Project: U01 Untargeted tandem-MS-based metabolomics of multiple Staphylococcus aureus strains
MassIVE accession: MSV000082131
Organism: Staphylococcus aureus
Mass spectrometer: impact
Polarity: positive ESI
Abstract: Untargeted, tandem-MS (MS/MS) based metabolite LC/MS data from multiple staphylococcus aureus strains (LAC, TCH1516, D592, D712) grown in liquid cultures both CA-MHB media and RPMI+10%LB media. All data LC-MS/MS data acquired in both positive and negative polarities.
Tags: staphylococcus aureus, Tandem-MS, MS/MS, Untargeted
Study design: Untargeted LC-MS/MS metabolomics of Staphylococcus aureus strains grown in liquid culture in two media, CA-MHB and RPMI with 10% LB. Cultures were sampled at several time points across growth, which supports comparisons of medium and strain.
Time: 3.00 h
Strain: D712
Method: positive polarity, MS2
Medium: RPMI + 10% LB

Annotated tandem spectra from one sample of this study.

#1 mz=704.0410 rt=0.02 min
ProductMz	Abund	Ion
177.0490	4
272.9329	4
300.7910	5
302.9674	5
376.9355	4
400.9525	4
448.9025	4
454.9883	4
535.9296	4
602.0196	12
622.0385	4
643.9237	6
644.0090	100	C18H18ClF3NO19+ (CH4N2O lost)
645.0133	13
What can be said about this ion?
Ion C19H22ClF3N3O20+; neutral C19H21ClF3N3O20, RDBE 9; structure open.

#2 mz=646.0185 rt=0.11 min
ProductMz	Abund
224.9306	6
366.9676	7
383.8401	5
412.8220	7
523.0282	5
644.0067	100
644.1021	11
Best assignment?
No confident match or formula.

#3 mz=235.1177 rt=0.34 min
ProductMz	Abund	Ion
82.0526	4
83.0582	4
93.0437	5	C5H5N2+ (C6H10N2O2 lost)
110.0694	100	C5H8N3+ (C6H7NO2 lost)
111.0722	8
121.0378	5	C6H5N2O+ (C5H10N2O lost)
149.0688	5	C8H9N2O+ (C3H6N2O lost)
154.0712	7
162.1000	20
166.0592	4
207.1223	10	C10H15N4O+ (CO lost)
217.1062	11	C11H13N4O+ (H2O lost)
218.0910	4
235.1167	67	C11H15N4O2+ (precursor)
Best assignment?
Composition C11H15N4O2+; not identified further. Confidence 1.00.
